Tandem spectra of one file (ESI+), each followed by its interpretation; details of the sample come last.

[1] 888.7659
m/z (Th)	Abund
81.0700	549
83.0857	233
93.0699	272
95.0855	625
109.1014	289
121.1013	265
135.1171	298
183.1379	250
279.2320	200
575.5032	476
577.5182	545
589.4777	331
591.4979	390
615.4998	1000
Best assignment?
Best ion formula, uncertain: C55H102NO7+. RT 1334 s.
Fragment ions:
  m/z 81.0700 C6H9+
  m/z 83.0857 C6H11+
  m/z 93.0699 C7H9+
  m/z 95.0855 C7H11+
  m/z 109.1014 C8H13+
  m/z 121.1013 C9H13+
  m/z 135.1171 C10H15+
  m/z 183.1379 C11H19O2+
  m/z 279.2320 C18H31O2+
  m/z 575.5032 C37H67O4+
  m/z 577.5182 C37H69O4+
  m/z 591.4979 C37H67O5+
  m/z 615.4998 C39H67O5+

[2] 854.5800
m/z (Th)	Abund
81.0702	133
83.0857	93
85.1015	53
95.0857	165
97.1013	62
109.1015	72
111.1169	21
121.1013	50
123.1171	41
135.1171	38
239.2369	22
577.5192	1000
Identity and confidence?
phosphatidylinositol; PI 34:1; C43H81O13P; [M+NH4]+. RT 1170 s.
Fragment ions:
  m/z 81.0702 C6H9+
  m/z 83.0857 C6H11+
  m/z 85.1015 C6H13+
  m/z 95.0857 C7H11+
  m/z 97.1013 C7H13+
  m/z 109.1015 C8H13+
  m/z 121.1013 C9H13+
  m/z 123.1171 C9H15+
  m/z 577.5192 C37H69O4+

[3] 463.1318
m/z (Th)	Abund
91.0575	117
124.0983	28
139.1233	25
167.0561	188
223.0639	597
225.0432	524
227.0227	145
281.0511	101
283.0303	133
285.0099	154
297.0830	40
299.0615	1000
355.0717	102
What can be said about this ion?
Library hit: CC1CN(c2ccc(OC(F)(F)F)cc2)CC(C)N1S(=O)(=O)c1cccc2c1CC(C(=O)O)C2; C23H25F3N2O5S; [M+H-2H2O]+. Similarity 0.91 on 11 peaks. RT 1103 s.
Fragment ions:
  m/z 91.0575 C4H11S+

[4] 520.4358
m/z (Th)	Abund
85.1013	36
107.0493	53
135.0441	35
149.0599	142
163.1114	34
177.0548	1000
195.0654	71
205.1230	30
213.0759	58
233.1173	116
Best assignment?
Likely formula C32H54O4 ([M+NH4]+, ion C32H58NO4+). RT 1288 s.
Fragment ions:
  m/z 107.0493 C7H7O+
  m/z 149.0599 C9H9O2+
  m/z 177.0548 C10H9O3+
  m/z 195.0654 C10H11O4+
  m/z 233.1173 C14H17O3+

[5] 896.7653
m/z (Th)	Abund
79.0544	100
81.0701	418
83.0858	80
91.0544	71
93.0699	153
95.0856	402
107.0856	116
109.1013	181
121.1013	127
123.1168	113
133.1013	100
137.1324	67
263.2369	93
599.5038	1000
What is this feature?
Likely formula C57H98O6 ([M+NH4]+, ion C57H102NO6+). RT 1252 s.
Fragment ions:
  m/z 79.0544 C6H7+
  m/z 81.0701 C6H9+
  m/z 83.0858 C6H11+
  m/z 91.0544 C7H7+
  m/z 93.0699 C7H9+
  m/z 95.0856 C7H11+
  m/z 107.0856 C8H11+
  m/z 109.1013 C8H13+
  m/z 121.1013 C9H13+
  m/z 123.1168 C9H15+
  m/z 133.1013 C10H13+
  m/z 137.1324 C10H17+
  m/z 263.2369 C18H31O+
  m/z 599.5038 C39H67O4+

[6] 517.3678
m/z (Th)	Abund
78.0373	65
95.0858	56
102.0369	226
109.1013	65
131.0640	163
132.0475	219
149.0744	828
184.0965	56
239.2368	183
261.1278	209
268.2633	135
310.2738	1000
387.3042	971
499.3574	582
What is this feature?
Likely formula C27H52N2O5S ([M+H]+, ion C27H53N2O5S+). Class: Fatty Acyls. RT 1128 s.
Structure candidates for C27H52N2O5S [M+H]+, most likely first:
  CCCCCCCCCCCCCCCC(=O)SCCNC(=O)CCNC(=O)C(O)C(C)(C)CO (in silico) 0.14
  CC(C)CCCCCCCCCCCCC(=O)SCCNC(=O)CCNC(=O)C(O)C(C)(C)CO (in silico) 0.03
  other 0.83
Fragment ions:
  m/z 78.0373 C2H8NS+
  m/z 95.0858 C7H11+
  m/z 102.0369 C4H8NS+
  m/z 109.1013 C8H13+
  m/z 131.0640 C5H11N2S+
  m/z 132.0475 C5H10NOS+
  m/z 149.0744 C5H13N2OS+
  m/z 184.0965 C9H14NO3+
  m/z 239.2368 C16H31O+
  m/z 268.2633 C17H34NO+
  m/z 310.2738 C19H36NO2+
  m/z 387.3042 C21H43N2O2S+
  m/z 499.3574 C27H51N2O4S+ (H2O lost)

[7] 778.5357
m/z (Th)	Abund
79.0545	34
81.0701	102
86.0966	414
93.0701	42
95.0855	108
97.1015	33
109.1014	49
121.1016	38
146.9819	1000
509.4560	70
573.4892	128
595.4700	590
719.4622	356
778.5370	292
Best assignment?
Likely formula C42H78NO8P ([M+Na]+, ion C42H78NNaO8P+). Class: Glycerophospholipids. RT 1148 s.
Fragment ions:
  m/z 81.0701 C6H9+
  m/z 86.0966 C5H12N+
  m/z 93.0701 C7H9+
  m/z 95.0855 C7H11+
  m/z 109.1014 C8H13+
  m/z 146.9819 C2H5NaO4P+
  m/z 719.4622 C39H69NaO8P+ (C3H9N lost)
  m/z 778.5370 C42H78NNaO8P+ precursor

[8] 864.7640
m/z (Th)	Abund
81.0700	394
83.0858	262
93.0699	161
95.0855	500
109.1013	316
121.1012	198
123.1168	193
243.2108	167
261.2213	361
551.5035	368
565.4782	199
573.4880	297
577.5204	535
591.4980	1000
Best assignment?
Ion formula C53H102NO7+; adduct and structure open. Class: Glycerolipids. RT 1352 s.
Fragment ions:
  m/z 81.0700 C6H9+
  m/z 83.0858 C6H11+
  m/z 93.0699 C7H9+
  m/z 95.0855 C7H11+
  m/z 109.1013 C8H13+
  m/z 121.1012 C9H13+
  m/z 123.1168 C9H15+
  m/z 243.2108 C18H27+
  m/z 261.2213 C18H29O+
  m/z 551.5035 C35H67O4+
  m/z 577.5204 C37H69O4+
  m/z 591.4980 C37H67O5+

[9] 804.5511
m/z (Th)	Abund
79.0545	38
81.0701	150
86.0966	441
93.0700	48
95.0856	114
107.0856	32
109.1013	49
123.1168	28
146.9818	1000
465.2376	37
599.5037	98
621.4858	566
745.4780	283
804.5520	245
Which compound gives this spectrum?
Ion formula C44H80NNaO8P+; adduct and structure open. Class: Glycerophospholipids. RT 1146 s.
Fragment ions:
  m/z 81.0701 C6H9+
  m/z 86.0966 C5H12N+
  m/z 93.0700 C7H9+
  m/z 95.0856 C7H11+
  m/z 109.1013 C8H13+
  m/z 146.9818 C2H5NaO4P+
  m/z 745.4780 C41H71NaO8P+ (C3H9N lost)
  m/z 804.5520 C44H80NNaO8P+ precursor

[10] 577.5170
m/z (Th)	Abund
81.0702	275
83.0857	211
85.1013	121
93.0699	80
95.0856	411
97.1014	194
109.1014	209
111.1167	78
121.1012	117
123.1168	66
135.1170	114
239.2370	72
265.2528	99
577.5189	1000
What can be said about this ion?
Ion formula C37H69O4+; adduct and structure open. Class: Glycerolipids. RT 1170 s.
Fragment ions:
  m/z 81.0702 C6H9+
  m/z 83.0857 C6H11+
  m/z 85.1013 C6H13+
  m/z 93.0699 C7H9+
  m/z 95.0856 C7H11+
  m/z 97.1014 C7H13+
  m/z 109.1014 C8H13+
  m/z 111.1167 C8H15+
  m/z 121.1012 C9H13+
  m/z 123.1168 C9H15+
  m/z 135.1170 C10H15+
  m/z 239.2370 C16H31O+
  m/z 265.2528 C18H33O+
  m/z 577.5189 C37H69O4+ precursor

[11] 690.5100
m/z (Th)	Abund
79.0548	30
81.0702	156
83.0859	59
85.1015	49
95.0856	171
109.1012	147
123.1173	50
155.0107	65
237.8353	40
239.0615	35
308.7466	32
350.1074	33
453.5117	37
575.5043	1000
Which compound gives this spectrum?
Ion formula C37H73NO8P+; adduct and structure open. Class: Glycerophospholipids. RT 1112 s.
Fragment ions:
  m/z 81.0702 C6H9+
  m/z 83.0859 C6H11+
  m/z 85.1015 C6H13+
  m/z 95.0856 C7H11+
  m/z 109.1012 C8H13+
  m/z 123.1173 C9H15+
  m/z 155.0107 C3H8O5P+

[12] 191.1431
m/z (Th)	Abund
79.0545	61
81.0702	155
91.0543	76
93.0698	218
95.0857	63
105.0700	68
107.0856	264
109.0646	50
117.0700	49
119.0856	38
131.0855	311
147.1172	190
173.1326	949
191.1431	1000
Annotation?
Ion formula C13H19O+; adduct and structure open. RT 1170 s.
Fragment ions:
  m/z 79.0545 C6H7+
  m/z 81.0702 C6H9+
  m/z 91.0543 C7H7+
  m/z 93.0698 C7H9+ (C6H10O lost)
  m/z 95.0857 C7H11+ (C6H8O lost)
  m/z 105.0700 C8H9+ (C5H10O lost)
  m/z 107.0856 C8H11+ (C5H8O lost)
  m/z 109.0646 C7H9O+ (C6H10 lost)
  m/z 117.0700 C9H9+ (C4H10O lost)
  m/z 131.0855 C10H11+ (C3H8O lost)
  m/z 147.1172 C11H15+ (C2H4O lost)
  m/z 173.1326 C13H17+ (H2O lost)
  m/z 191.1431 C13H19O+ precursor

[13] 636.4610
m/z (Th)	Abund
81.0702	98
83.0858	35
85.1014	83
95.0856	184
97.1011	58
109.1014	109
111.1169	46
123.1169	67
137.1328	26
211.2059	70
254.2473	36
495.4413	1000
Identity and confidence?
phosphatidylethanolamine; PE 28:0; C33H66NO8P; [M+H]+. Only the total of carbons and double bonds is known. RT 1151 s.
Fragment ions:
  m/z 81.0702 C6H9+
  m/z 85.1014 C6H13+
  m/z 95.0856 C7H11+
  m/z 97.1011 C7H13+
  m/z 109.1014 C8H13+
  m/z 111.1169 C8H15+
  m/z 123.1169 C9H15+
  m/z 211.2059 C14H27O+
  m/z 495.4413 C31H59O4+

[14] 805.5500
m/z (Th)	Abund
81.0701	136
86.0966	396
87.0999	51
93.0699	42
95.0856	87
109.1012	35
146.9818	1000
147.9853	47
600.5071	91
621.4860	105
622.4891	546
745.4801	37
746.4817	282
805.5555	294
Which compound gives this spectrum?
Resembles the [M+Na]+ spectrum of PC 36:4 (m/z 804.5514); the precursor differs by +N -CH. Ion C43H79N2NaO8P+, neutral C43H79N2O8P. The scaffold is a hypothesis. RT 1218 s.
Fragment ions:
  m/z 81.0701 C6H9+
  m/z 86.0966 C5H12N+
  m/z 93.0699 C7H9+
  m/z 95.0856 C7H11+
  m/z 109.1012 C8H13+
  m/z 146.9818 C2H5NaO4P+
  m/z 745.4801 C41H71NaO8P+ (C2H8N2 lost)
  m/z 805.5555 C43H79N2NaO8P+ precursor

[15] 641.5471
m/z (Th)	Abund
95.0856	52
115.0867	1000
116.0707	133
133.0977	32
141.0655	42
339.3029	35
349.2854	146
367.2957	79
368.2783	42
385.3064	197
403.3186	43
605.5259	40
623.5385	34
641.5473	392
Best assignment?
Likely formula C37H72N2O6 ([M+H]+, ion C37H73N2O6+). Class: Carboxylic acids and derivatives. RT 1177 s.
Fragment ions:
  m/z 95.0856 C7H11+
  m/z 115.0867 C5H11N2O+
  m/z 116.0707 C5H10NO2+
  m/z 141.0655 C6H9N2O2+
  m/z 349.2854 C21H37N2O2+
  m/z 367.2957 C21H39N2O3+
  m/z 368.2783 C21H38NO4+
  m/z 385.3064 C21H41N2O4+
  m/z 403.3186 C21H43N2O5+
  m/z 605.5259 C37H69N2O4+ (2 H2O lost)
  m/z 641.5473 C37H73N2O6+ precursor

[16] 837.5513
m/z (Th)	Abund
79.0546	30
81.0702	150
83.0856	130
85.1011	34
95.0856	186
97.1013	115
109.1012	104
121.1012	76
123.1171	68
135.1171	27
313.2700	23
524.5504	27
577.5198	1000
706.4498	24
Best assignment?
Likely formula C43H81O13P ([M+H]+, ion C43H82O13P+). Class: Glycerophospholipids. RT 1177 s.
Fragment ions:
  m/z 81.0702 C6H9+
  m/z 83.0856 C6H11+
  m/z 95.0856 C7H11+
  m/z 97.1013 C7H13+
  m/z 109.1012 C8H13+
  m/z 121.1012 C9H13+
  m/z 123.1171 C9H15+
  m/z 577.5198 C37H69O4+

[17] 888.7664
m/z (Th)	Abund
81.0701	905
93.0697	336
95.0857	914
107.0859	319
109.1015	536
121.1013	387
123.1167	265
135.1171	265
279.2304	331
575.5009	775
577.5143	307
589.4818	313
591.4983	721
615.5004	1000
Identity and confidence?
Best ion formula, uncertain: C55H102NO7+. RT 1371 s.
Fragment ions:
  m/z 81.0701 C6H9+
  m/z 93.0697 C7H9+
  m/z 95.0857 C7H11+
  m/z 107.0859 C8H11+
  m/z 109.1015 C8H13+
  m/z 121.1013 C9H13+
  m/z 123.1167 C9H15+
  m/z 135.1171 C10H15+
  m/z 575.5009 C37H67O4+
  m/z 589.4818 C37H65O5+
  m/z 591.4983 C37H67O5+
  m/z 615.5004 C39H67O5+

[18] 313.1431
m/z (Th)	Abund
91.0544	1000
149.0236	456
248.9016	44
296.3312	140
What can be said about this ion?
Benzyl butyl phthalate, CCCCOC(=O)c1ccccc1C(=O)OCc1ccccc1 or a close isomer (C19H20O4, [M+H]+). Class: Benzene and substituted derivatives. RT 1032 s.
Structure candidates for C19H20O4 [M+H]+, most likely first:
  Benzyl butyl phthalate, CCCCOC(=O)c1ccccc1C(=O)OCc1ccccc1 0.93
  other 0.07
Fragment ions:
  m/z 91.0544 C7H7+
  m/z 149.0236 C8H5O3+

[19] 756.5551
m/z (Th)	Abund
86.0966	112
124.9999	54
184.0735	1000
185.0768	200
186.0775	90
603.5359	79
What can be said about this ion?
Level 3: PC 34:3 | C42H78NO8P | [M+H]+. RT 1113 s.
Fragment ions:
  m/z 86.0966 C5H12N+
  m/z 124.9999 C2H6O4P+
  m/z 184.0735 C5H15NO4P+
  m/z 603.5359 C39H71O4+

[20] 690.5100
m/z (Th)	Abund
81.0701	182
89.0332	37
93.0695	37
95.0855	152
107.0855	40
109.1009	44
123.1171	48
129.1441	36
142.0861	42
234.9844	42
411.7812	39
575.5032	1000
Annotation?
Ion formula C37H73NO8P+; adduct and structure open. Class: Glycerophospholipids. RT 1059 s.
Fragment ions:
  m/z 81.0701 C6H9+
  m/z 95.0855 C7H11+
  m/z 107.0855 C8H11+
  m/z 109.1009 C8H13+
  m/z 123.1171 C9H15+

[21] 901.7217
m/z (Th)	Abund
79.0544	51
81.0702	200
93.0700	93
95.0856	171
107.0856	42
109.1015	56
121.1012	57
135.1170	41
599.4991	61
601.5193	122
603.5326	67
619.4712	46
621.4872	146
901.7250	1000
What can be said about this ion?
Likely formula C57H98O6 ([M+Na]+, ion C57H98NaO6+). RT 1367 s.
Fragment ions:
  m/z 79.0544 C6H7+
  m/z 81.0702 C6H9+
  m/z 93.0700 C7H9+
  m/z 95.0856 C7H11+
  m/z 107.0856 C8H11+
  m/z 109.1015 C8H13+
  m/z 121.1012 C9H13+
  m/z 135.1170 C10H15+
  m/z 599.4991 C37H68NaO4+
  m/z 901.7250 C57H98NaO6+ precursor

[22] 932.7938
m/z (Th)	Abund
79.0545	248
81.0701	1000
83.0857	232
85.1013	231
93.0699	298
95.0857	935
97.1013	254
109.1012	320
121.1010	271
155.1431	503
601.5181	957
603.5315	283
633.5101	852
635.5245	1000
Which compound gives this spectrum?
Likely formula C57H102O8 ([M+NH4]+, ion C57H106NO8+). Class: Glycerolipids. RT 1255 s.
Fragment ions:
  m/z 79.0545 C6H7+
  m/z 81.0701 C6H9+
  m/z 83.0857 C6H11+
  m/z 85.1013 C6H13+
  m/z 93.0699 C7H9+
  m/z 95.0857 C7H11+
  m/z 97.1013 C7H13+
  m/z 109.1012 C8H13+
  m/z 121.1010 C9H13+
  m/z 155.1431 C10H19O+
  m/z 601.5181 C39H69O4+
  m/z 633.5101 C39H69O6+
  m/z 635.5245 C39H71O6+

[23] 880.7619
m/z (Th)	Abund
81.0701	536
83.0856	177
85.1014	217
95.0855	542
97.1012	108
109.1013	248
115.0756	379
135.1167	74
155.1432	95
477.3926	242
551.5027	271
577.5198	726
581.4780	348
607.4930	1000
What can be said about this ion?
Likely formula C53H98O8 ([M+NH4]+, ion C53H102NO8+). Class: Glycerolipids. RT 1306 s.
Fragment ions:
  m/z 81.0701 C6H9+
  m/z 83.0856 C6H11+
  m/z 85.1014 C6H13+
  m/z 95.0855 C7H11+
  m/z 97.1012 C7H13+
  m/z 109.1013 C8H13+
  m/z 115.0756 C6H11O2+
  m/z 135.1167 C10H15+
  m/z 155.1432 C10H19O+
  m/z 477.3926 C30H53O4+
  m/z 551.5027 C35H67O4+
  m/z 577.5198 C37H69O4+
  m/z 581.4780 C35H65O6+
  m/z 607.4930 C37H67O6+

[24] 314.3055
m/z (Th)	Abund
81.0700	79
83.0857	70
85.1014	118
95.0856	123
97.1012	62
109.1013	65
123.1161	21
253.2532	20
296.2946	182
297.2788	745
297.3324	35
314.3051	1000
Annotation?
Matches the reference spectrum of Heptadecanoyl Ethanolamide. Formula C19H39NO2, ion [M+H]+, structure CCCCCCCCCCCCCCCCC(=O)NCCO. The spectrum does not place double bonds or branches. Compound class: Organic nitrogen compounds / Organonitrogen compounds. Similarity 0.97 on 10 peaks. RT 1109 s.
Fragment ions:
  m/z 81.0700 C6H9+
  m/z 83.0857 C6H11+
  m/z 85.1014 C6H13+
  m/z 95.0856 C7H11+
  m/z 97.1012 C7H13+
  m/z 109.1013 C8H13+
  m/z 123.1161 C9H15+
  m/z 253.2532 C17H33O+ (C2H7NO lost)
  m/z 296.2946 C19H38NO+ (H2O lost)
  m/z 297.2788 C19H37O2+ (NH3 lost)
  m/z 314.3051 C19H40NO2+ precursor

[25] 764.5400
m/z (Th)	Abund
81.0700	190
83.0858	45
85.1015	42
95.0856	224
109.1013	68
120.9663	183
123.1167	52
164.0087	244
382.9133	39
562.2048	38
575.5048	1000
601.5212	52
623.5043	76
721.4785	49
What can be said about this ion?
[M+NH4]+ of PG 34:2, C40H75O10P (rule-based lipid annotation). RT 1160 s.
Fragment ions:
  m/z 81.0700 C6H9+
  m/z 83.0858 C6H11+
  m/z 85.1015 C6H13+
  m/z 95.0856 C7H11+
  m/z 109.1013 C8H13+
  m/z 123.1167 C9H15+
  m/z 575.5048 C37H67O4+
  m/z 601.5212 C39H69O4+

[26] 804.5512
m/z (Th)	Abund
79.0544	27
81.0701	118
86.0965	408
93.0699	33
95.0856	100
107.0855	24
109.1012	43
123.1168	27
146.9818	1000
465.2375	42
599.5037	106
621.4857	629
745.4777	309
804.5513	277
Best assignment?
Ion formula C44H80NNaO8P+; adduct and structure open. Class: Glycerophospholipids. RT 1073 s.
Fragment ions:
  m/z 81.0701 C6H9+
  m/z 86.0965 C5H12N+
  m/z 95.0856 C7H11+
  m/z 109.1012 C8H13+
  m/z 146.9818 C2H5NaO4P+
  m/z 465.2375 C23H39NaO6P+
  m/z 745.4777 C41H71NaO8P+ (C3H9N lost)
  m/z 804.5513 C44H80NNaO8P+ precursor

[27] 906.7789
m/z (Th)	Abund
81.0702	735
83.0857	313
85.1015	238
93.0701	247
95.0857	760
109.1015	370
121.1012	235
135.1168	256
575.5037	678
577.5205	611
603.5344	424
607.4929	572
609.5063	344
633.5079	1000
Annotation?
Best formula C55H100O8 as [M+NH4]+; not identified further. RT 1255 s.
Fragment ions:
  m/z 81.0702 C6H9+
  m/z 83.0857 C6H11+
  m/z 85.1015 C6H13+
  m/z 93.0701 C7H9+
  m/z 95.0857 C7H11+
  m/z 109.1015 C8H13+
  m/z 121.1012 C9H13+
  m/z 135.1168 C10H15+
  m/z 575.5037 C37H67O4+
  m/z 577.5205 C37H69O4+
  m/z 603.5344 C39H71O4+
  m/z 607.4929 C37H67O6+
  m/z 609.5063 C37H69O6+
  m/z 633.5079 C39H69O6+

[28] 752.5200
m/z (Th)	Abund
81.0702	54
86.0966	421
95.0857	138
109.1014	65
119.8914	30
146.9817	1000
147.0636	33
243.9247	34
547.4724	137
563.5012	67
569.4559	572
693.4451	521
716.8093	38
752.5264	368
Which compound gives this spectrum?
Likely formula C40H76NO8P ([M+Na]+, ion C40H76NNaO8P+). Class: Glycerophospholipids. RT 1138 s.
Fragment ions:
  m/z 81.0702 C6H9+
  m/z 86.0966 C5H12N+
  m/z 95.0857 C7H11+
  m/z 109.1014 C8H13+
  m/z 146.9817 C2H5NaO4P+
  m/z 693.4451 C37H67NaO8P+ (C3H9N lost)
  m/z 752.5264 C40H76NNaO8P+ precursor

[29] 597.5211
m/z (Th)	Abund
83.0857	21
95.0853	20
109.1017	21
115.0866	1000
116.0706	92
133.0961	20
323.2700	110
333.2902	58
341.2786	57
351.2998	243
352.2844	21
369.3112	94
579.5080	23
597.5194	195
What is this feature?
Likely formula C35H68N2O5 ([M+H]+, ion C35H69N2O5+). RT 1159 s.
Structure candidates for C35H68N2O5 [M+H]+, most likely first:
  CCCCCCCCCCCCCC(=O)OC(CCCCCCCCCCCCC)CC(=O)NC(CCCN)C(=O)O (in silico) 0.16
  other 0.84
Fragment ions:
  m/z 115.0866 C5H11N2O+
  m/z 116.0706 C5H10NO2+
  m/z 323.2700 C19H35N2O2+
  m/z 341.2786 C19H37N2O3+
  m/z 351.2998 C21H39N2O2+
  m/z 369.3112 C21H41N2O3+
  m/z 597.5194 C35H69N2O5+ precursor

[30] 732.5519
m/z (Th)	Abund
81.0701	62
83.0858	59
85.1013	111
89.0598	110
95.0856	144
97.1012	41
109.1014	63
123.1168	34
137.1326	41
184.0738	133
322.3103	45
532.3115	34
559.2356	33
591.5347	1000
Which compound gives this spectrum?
Ion formula C40H79NO8P+; adduct and structure open. Class: Glycerophospholipids. RT 1051 s.
Fragment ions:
  m/z 81.0701 C6H9+
  m/z 83.0858 C6H11+
  m/z 85.1013 C6H13+
  m/z 95.0856 C7H11+
  m/z 97.1012 C7H13+
  m/z 109.1014 C8H13+
  m/z 137.1326 C10H17+
  m/z 184.0738 C5H15NO4P+
  m/z 322.3103 C21H40NO+
  m/z 591.5347 C38H71O4+

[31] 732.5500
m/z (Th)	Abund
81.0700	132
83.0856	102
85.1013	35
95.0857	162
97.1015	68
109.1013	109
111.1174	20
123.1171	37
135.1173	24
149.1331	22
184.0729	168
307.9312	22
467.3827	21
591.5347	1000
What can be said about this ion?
Ion formula C40H79NO8P+; adduct and structure open. Class: Glycerophospholipids. RT 1075 s.
Fragment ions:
  m/z 81.0700 C6H9+
  m/z 83.0856 C6H11+
  m/z 95.0857 C7H11+
  m/z 97.1015 C7H13+
  m/z 109.1013 C8H13+
  m/z 184.0729 C5H15NO4P+
  m/z 591.5347 C38H71O4+

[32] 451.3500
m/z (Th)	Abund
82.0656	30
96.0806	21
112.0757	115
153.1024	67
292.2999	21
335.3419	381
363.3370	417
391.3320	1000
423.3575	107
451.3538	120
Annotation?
Ion formula C26H47N2O4+; adduct and structure open. Class: Carboxylic acids and derivatives. RT 1173 s.
Fragment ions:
  m/z 112.0757 C6H10NO+
  m/z 153.1024 C8H13N2O+
  m/z 335.3419 C22H43N2+
  m/z 363.3370 C23H43N2O+ (C3H4O3 lost)
  m/z 391.3320 C24H43N2O2+ (C2H4O2 lost)
  m/z 423.3575 C25H47N2O3+ (CO lost)
  m/z 451.3538 C26H47N2O4+ precursor

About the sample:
Source: Serratia plymuthica
Acquired on: Q-Exactive
Preparation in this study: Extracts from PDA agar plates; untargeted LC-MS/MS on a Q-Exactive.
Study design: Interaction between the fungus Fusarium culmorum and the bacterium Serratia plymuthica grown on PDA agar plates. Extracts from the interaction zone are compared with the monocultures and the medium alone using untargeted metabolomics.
Treatment: monoculture
Medium: PDA agar
Dataset: Fusarium - Serratia Interaction
Accession: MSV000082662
